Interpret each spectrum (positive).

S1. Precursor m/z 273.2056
55.0550 68 C4H7+
57.0706 128 C4H9+
71.0861 171 C5H11+
97.0651 47 C6H9O+
101.0599 76 C5H9O2+
111.0444 663 C6H7O2+
115.0756 440 C6H11O2+
129.0547 170 C6H9O3+
143.0703 999 C7H11O3+
161.0809 565 C7H13O4+
Interpretation: Ion C15H29O4+, likely [M+H]+ of C15H28O4; structure open. Likely class: Fatty Acyls. RT = 15.3 min

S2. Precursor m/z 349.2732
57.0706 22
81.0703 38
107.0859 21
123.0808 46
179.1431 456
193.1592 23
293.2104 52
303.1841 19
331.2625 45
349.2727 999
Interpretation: Unknown. RT = 15.3 min

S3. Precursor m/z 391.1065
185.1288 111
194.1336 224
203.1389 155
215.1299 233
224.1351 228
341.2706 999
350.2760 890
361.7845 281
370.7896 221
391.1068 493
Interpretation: No confident match or formula. RT = 15.3 min

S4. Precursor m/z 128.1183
58.0658 239 C3H8N+ loss of C3H6N2
70.0657 237 C4H8N+ loss of C2H6N2
85.0764 109 C4H9N2+ loss of C2H5N
86.0607 286
93.0578 469
100.0873 226 C4H10N3+ loss of C2H4
111.0920 999 C6H11N2+ loss of NH3
128.1183 241 precursor
Interpretation: Composition C6H14N3+; not identified further. RT = 15.4 min.
Candidates for C6H13N3 [M+H]+, with the chance of each: 3-(3-aminopropylamino)propanenitrile, N#CCCNCCCN (0.10); (2-methyl-1,4,5,6-tetrahydropyrimidin-6-yl)methanamine, CC1=NCCC(CN)N1 (0.06); other (0.84)

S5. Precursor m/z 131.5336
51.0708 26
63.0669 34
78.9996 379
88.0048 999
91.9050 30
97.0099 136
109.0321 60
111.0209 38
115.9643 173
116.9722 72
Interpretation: Unknown. RT = 15.5 min

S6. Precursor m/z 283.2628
67.0549 83 C5H7+
69.0704 129 C5H9+
81.0705 173 C6H9+
83.0861 140 C6H11+
95.0859 250 C7H11+
97.1016 113 C7H13+
109.1015 155 C8H13+
123.1170 81 C9H15+
135.1168 85 C10H15+
283.2631 999 precursor
Interpretation: Ion C18H35O2+, likely [M+H]+ of C18H34O2; structure open. RT = 15.5 min

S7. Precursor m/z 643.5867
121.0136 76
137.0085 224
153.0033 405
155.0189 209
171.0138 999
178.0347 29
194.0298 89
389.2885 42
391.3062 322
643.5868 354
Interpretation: Unknown. RT = 15.5 min

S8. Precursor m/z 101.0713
58.0295 38
59.0610 620 C2H7N2+ loss of C2H2O
60.0451 999 C2H6NO+ loss of C2H3N
68.0371 21
69.0453 21
83.0610 21
101.0714 114 precursor
Interpretation: Composition C4H9N2O+; not identified further. RT = 15.5 min

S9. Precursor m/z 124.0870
80.0500 84 C5H6N+ loss of CH4N2
83.0609 245 C4H7N2+ loss of C2H3N
97.0764 181 C5H9N2+ loss of HCN
107.0607 226 C6H7N2+ loss of NH3
124.0871 999 precursor
Interpretation: Composition C6H10N3+; not identified further. RT = 15.6 min

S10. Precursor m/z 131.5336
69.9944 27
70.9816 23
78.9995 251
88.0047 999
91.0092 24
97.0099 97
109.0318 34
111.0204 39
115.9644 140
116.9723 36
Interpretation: Unknown. RT = 15.7 min

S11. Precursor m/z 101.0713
56.0501 37
58.0294 38
58.0658 29
59.0611 954 C2H7N2+ loss of C2H2O
60.0451 999 C2H6NO+ loss of C2H3N
62.9387 24
69.0454 28
83.0609 58 C4H7N2+ loss of H2O
84.9347 23
101.0713 225 precursor
Interpretation: Composition C4H9N2O+; not identified further. RT = 15.7 min

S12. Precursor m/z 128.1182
58.0658 201 C3H8N+ loss of C3H6N2
70.0658 236 C4H8N+ loss of C2H6N2
84.0561 35
85.0765 91 C4H9N2+ loss of C2H5N
86.0606 185
93.0578 173
100.0874 114 C4H10N3+ loss of C2H4
111.0556 22
111.0920 999 C6H11N2+ loss of NH3
128.1185 148 precursor
Interpretation: Composition C6H14N3+; not identified further. RT = 15.7 min.
Candidates for C6H13N3 [M+H]+, with the chance of each: 3-(3-aminopropylamino)propanenitrile, N#CCCNCCCN (0.10); (2-methyl-1,4,5,6-tetrahydropyrimidin-6-yl)methanamine, CC1=NCCC(CN)N1 (0.06); other (0.84)

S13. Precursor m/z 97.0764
55.0548 27 C4H7+ loss of CH2N2
56.0501 171 C3H6N+ loss of C2H3N
58.9840 21
70.0658 63 C4H8N+ loss of HCN
78.9949 81
80.0500 34 C5H6N+ loss of NH3
82.0530 32
97.0764 999 precursor
Interpretation: Composition C5H9N2+; not identified further. RT = 15.8 min

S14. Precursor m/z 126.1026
59.0610 445 C2H7N2+ loss of C4H5N
68.0501 427 C4H6N+ loss of C2H6N2
70.0657 90 C4H8N+ loss of C2H4N2
82.0657 54 C5H8N+ loss of CH4N2
83.0609 53 C4H7N2+ loss of C2H5N
85.0765 130 C4H9N2+ loss of C2H3N
86.0845 36
109.0764 158 C6H9N2+ loss of NH3
126.1027 999 precursor
Interpretation: Composition C6H12N3+; not identified further. RT = 15.8 min

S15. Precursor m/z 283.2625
69.0705 107 C5H9+
81.0704 156 C6H9+
83.0861 117 C6H11+
89.0602 999
95.0860 182 C7H11+
97.1016 74 C7H13+
109.1015 151 C8H13+
133.0860 448
177.1121 93
283.2631 699 precursor
Interpretation: Composition C18H35O2+; not identified further. RT = 15.8 min

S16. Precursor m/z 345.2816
77.0059 577 C2H5OS+
81.0704 49 C6H9+
83.0859 67 C6H11+
95.0164 999 C2H7O2S+
95.0860 75 C7H11+
97.1016 97 C7H13+
118.0320 185
147.0837 92 C7H15OS+
309.2615 127 C20H37S+ loss of 2 H2O
327.2714 224 C20H39OS+ loss of H2O
Interpretation: Formula C20H40O2S ([M+H]+), rings plus double bonds: 1. No structure assigned. RT = 15.9 min

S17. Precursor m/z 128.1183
58.0658 146 C3H8N+ loss of C3H6N2
59.0612 28
70.0658 245 C4H8N+ loss of C2H6N2
85.0766 100 C4H9N2+ loss of C2H5N
86.0606 218
93.0578 187
100.0874 130 C4H10N3+ loss of C2H4
111.0553 23
111.0920 999 C6H11N2+ loss of NH3
128.1185 169 precursor
Interpretation: Composition C6H14N3+; not identified further. RT = 15.9 min.
Candidates for C6H13N3 [M+H]+, with the chance of each: 3-(3-aminopropylamino)propanenitrile, N#CCCNCCCN (0.10); (2-methyl-1,4,5,6-tetrahydropyrimidin-6-yl)methanamine, CC1=NCCC(CN)N1 (0.06); other (0.84)

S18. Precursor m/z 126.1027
56.0501 34 C3H6N+ loss of C3H6N2
59.0611 405 C2H7N2+ loss of C4H5N
68.0501 318 C4H6N+ loss of C2H6N2
70.0657 74 C4H8N+ loss of C2H4N2
82.0657 52 C5H8N+ loss of CH4N2
83.0609 49 C4H7N2+ loss of C2H5N
85.0766 118 C4H9N2+ loss of C2H3N
86.0844 32
109.0764 140 C6H9N2+ loss of NH3
126.1027 999 precursor
Interpretation: Composition C6H12N3+; not identified further. RT = 15.9 min

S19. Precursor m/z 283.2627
69.0706 135 C5H9+
81.0704 190 C6H9+
83.0861 150 C6H11+
89.0602 230
95.0860 207 C7H11+
97.1015 99 C7H13+
109.1015 133 C8H13+
133.0859 137
135.1169 93 C10H15+
283.2631 999 precursor
Interpretation: Composition C18H35O2+; not identified further. RT = 16.0 min

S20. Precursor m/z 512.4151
89.0602 999 C4H9O2+
133.0860 710 C6H13O3+
177.1122 258 C8H17O4+
194.9406 325
212.9513 98
215.9716 71
217.9564 341
258.9831 58
283.1758 77 C12H27O7+
327.2011 817 C14H31O8+
Interpretation: Ion C26H58NO8+, likely [M+NH4]+ of C26H54O8; structure open. Likely class: Organooxygen compounds. RT = 16.1 min.
Candidates for C26H54O8 [M+NH4]+, with the chance of each: Dodecylheptaglycol, CCCCCCCCCCCCOCCOCCOCCOCCOCCOCCOCCO (0.30); CCCCCCCCCCC(C)OCCOCCOCCOCCOCCOCCOCCO (in silico) (0.05); other (0.65)

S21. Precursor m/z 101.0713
56.0502 67 C3H6N+ loss of CH3NO
58.0294 50 C2H4NO+ loss of C2H5N
58.0658 40 C3H8N+ loss of HNCO
59.0611 999 C2H7N2+ loss of C2H2O
60.0450 845 C2H6NO+ loss of C2H3N
69.0455 34
72.0815 31
83.0609 59 C4H7N2+ loss of H2O
101.0713 241 precursor
Interpretation: Composition C4H9N2O+; not identified further. RT = 16.1 min

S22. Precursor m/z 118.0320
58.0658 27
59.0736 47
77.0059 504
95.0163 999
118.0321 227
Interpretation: Unassigned. RT = 16.1 min

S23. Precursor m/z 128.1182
58.0658 155 C3H8N+ loss of C3H6N2
70.0657 234 C4H8N+ loss of C2H6N2
84.0562 38
85.0765 74 C4H9N2+ loss of C2H5N
86.0606 156
93.0577 96
100.0874 103 C4H10N3+ loss of C2H4
111.0554 24
111.0920 999 C6H11N2+ loss of NH3
128.1184 155 precursor
Interpretation: Composition C6H14N3+; not identified further. RT = 16.1 min.
Candidates for C6H13N3 [M+H]+, with the chance of each: 3-(3-aminopropylamino)propanenitrile, N#CCCNCCCN (0.10); (2-methyl-1,4,5,6-tetrahydropyrimidin-6-yl)methanamine, CC1=NCCC(CN)N1 (0.06); other (0.84)

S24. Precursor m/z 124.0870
56.0502 90 C3H6N+ loss of C3H4N2
70.0657 35 C4H8N+ loss of C2H2N2
80.0499 45 C5H6N+ loss of CH4N2
81.0453 94 C4H5N2+ loss of C2H5N
83.0609 212 C4H7N2+ loss of C2H3N
97.0765 141 C5H9N2+ loss of HCN
107.0606 257 C6H7N2+ loss of NH3
124.0871 999 precursor
Interpretation: Composition C6H10N3+; not identified further. RT = 16.1 min

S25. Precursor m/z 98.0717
51.0746 36
57.0454 999 C2H5N2+ loss of C2H3N
71.0610 62 C3H7N2+ loss of HCN
81.0452 138 C4H5N2+ loss of NH3
98.0716 848 precursor
Interpretation: Composition C4H8N3+; not identified further. RT = 16.1 min

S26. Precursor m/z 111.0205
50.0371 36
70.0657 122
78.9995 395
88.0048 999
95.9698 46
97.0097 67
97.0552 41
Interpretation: Not annotated. RT = 16.2 min

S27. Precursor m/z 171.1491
72.0450 239 C3H6NO+ loss of C6H13N
83.0861 84 C6H11+ loss of C3H8N2O
89.0714 472 C3H9N2O+ loss of C6H10
111.0920 33 C6H11N2+ loss of C3H8O
113.1076 83 C6H13N2+ loss of C3H6O
117.9800 43
130.0233 95
139.9878 52
154.1342 55
171.1491 999 precursor
Interpretation: Ion C9H19N2O+, likely [M+H]+ of C9H18N2O; structure open. RT = 16.2 min.
Candidates for C9H18N2O [M+H]+, with the chance of each: 3-Cyclohexyl-1,1-dimethylurea, CN(C)C(=O)NC1CCCCC1 (0.16); other (0.84)

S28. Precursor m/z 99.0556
56.0501 340 C3H6N+ loss of HNCO
57.0454 73 C2H5N2+ loss of C2H2O
58.0294 67 C2H4NO+ loss of C2H3N
58.0658 66
67.0297 72 C3H3N2+ loss of CH4O
71.0610 47 C3H7N2+ loss of CO
72.0450 80 C3H6NO+ loss of HCN
81.0452 105 C4H5N2+ loss of H2O
82.0657 238
99.0557 999 precursor
Interpretation: Ion C4H7N2O+, likely [M+H]+ of C4H6N2O; structure open. RT = 16.2 min

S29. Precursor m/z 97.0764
50.9323 13
56.0501 173 C3H6N+ loss of C2H3N
68.0501 24 C4H6N+ loss of CH3N
69.9335 11
70.0658 69 C4H8N+ loss of HCN
78.9949 146
80.0500 50 C5H6N+ loss of NH3
82.0530 26
97.0765 999 precursor
Interpretation: Composition C5H9N2+; not identified further. RT = 16.2 min

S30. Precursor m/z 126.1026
59.0611 421 C2H7N2+ loss of C4H5N
68.0501 349 C4H6N+ loss of C2H6N2
70.0658 48 C4H8N+ loss of C2H4N2
82.0657 31 C5H8N+ loss of CH4N2
83.0610 27 C4H7N2+ loss of C2H5N
84.0812 31 C5H10N+ loss of CH2N2
85.0766 118 C4H9N2+ loss of C2H3N
86.0845 29
109.0763 113 C6H9N2+ loss of NH3
126.1027 999 precursor
Interpretation: Composition C6H12N3+; not identified further. RT = 16.3 min

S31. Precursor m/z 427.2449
109.1013 9 C8H13+
149.0450 16 C5H9O5+
167.0552 26
167.1042 109 C8H16NaO2+
168.0544 13 C10H9NaO+•
171.0051 21
189.0157 60 C8H6NaO4+
301.1411 75 C16H22NaO4+
315.1200 119 C16H20NaO5+
427.2453 999 precursor
Interpretation: Ion C24H36NaO5+, likely [M+Na]+ of C24H36O5; structure open. Likely class: Benzene and substituted derivatives. RT = 16.3 min.
Candidates for C24H36O5 [M+Na]+, with the chance of each: CCCCC(CC)COC(=O)c1ccccc1C(=O)OCC(CC)CCC(C)=O (in silico) (0.08); 2-O-octanoyl 1-O-octyl benzene-1,2-dicarboxylate, CCCCCCCCOC(=O)c1ccccc1C(=O)OC(=O)CCCCCCC (0.05); other (0.87)

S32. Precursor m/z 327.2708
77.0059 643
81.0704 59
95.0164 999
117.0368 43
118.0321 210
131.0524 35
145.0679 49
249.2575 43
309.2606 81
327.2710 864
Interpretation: No confident match or formula. RT = 16.3 min

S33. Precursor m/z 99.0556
56.0501 428 C3H6N+ loss of HNCO
57.0454 103 C2H5N2+ loss of C2H2O
58.0294 85 C2H4NO+ loss of C2H3N
58.0658 49
67.0297 79 C3H3N2+ loss of CH4O
71.0610 57 C3H7N2+ loss of CO
72.0449 118 C3H6NO+ loss of HCN
81.0453 156 C4H5N2+ loss of H2O
82.0657 305
99.0557 999 precursor
Interpretation: Ion C4H7N2O+, likely [M+H]+ of C4H6N2O; structure open. RT = 16.4 min

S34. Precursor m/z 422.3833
89.0602 320
107.0705 59 C4H11O3+
133.0860 212
177.1121 40
192.9745 35
195.1227 999 C8H19O5+
217.1938 101
316.7788 36
377.3269 44 C21H45O5+ loss of C2H7N
422.3832 60 precursor
Interpretation: Ion C23H52NO5+, likely [M+NH4]+ of C23H48O5; structure open. RT = 16.4 min.
Candidates for C23H48O5 [M+NH4]+, with the chance of each: 2-[2-[2-(2-pentadecoxyethoxy)ethoxy]ethoxy]ethanol, CCCCCCCCCCCCCCCOCCOCCOCCOCCO (0.48); other (0.52)

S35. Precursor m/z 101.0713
56.0502 62 C3H6N+ loss of CH3NO
58.0294 36
58.0657 21
59.0611 999 C2H7N2+ loss of C2H2O
60.0451 542 C2H6NO+ loss of C2H3N
83.0609 56 C4H7N2+ loss of H2O
84.0449 23
84.0813 21
101.0713 209 precursor
Interpretation: Composition C4H9N2O+; not identified further. RT = 16.4 min

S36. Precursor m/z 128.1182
58.0658 120 C3H8N+ loss of C3H6N2
59.0609 22
70.0657 243 C4H8N+ loss of C2H6N2
84.0562 24
85.0765 70 C4H9N2+ loss of C2H5N
86.0606 121
93.0579 41
100.0873 80 C4H10N3+ loss of C2H4
111.0920 999 C6H11N2+ loss of NH3
128.1184 190 precursor
Interpretation: Composition C6H14N3+; not identified further. RT = 16.4 min.
Candidates for C6H13N3 [M+H]+, with the chance of each: 3-(3-aminopropylamino)propanenitrile, N#CCCNCCCN (0.10); (2-methyl-1,4,5,6-tetrahydropyrimidin-6-yl)methanamine, CC1=NCCC(CN)N1 (0.06); other (0.84)

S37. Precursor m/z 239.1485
89.0602 999 C4H9O2+
102.0555 59
130.0864 21
133.0860 501 C6H13O3+
151.0966 29
177.1123 56 C8H17O4+ loss of C2H6O2
195.1230 29
203.0845 31
216.7632 25
239.1490 158 precursor
Interpretation: Composition C10H23O6+; not identified further. Likely class: Organooxygen compounds. Possibly formed in the source. RT = 16.5 min

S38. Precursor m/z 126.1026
58.0659 29 C3H8N+ loss of C3H4N2
59.0611 439 C2H7N2+ loss of C4H5N
68.0501 374 C4H6N+ loss of C2H6N2
70.0657 41 C4H8N+ loss of C2H4N2
82.0657 42 C5H8N+ loss of CH4N2
83.0609 50 C4H7N2+ loss of C2H5N
85.0766 136 C4H9N2+ loss of C2H3N
86.0844 45
109.0764 153 C6H9N2+ loss of NH3
126.1028 999 precursor
Interpretation: Composition C6H12N3+; not identified further. RT = 16.5 min

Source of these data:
MS platform: Q Exactive
Sample: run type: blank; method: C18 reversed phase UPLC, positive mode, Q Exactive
Study: Massive Cotton pos gutcontent faeces
Accession: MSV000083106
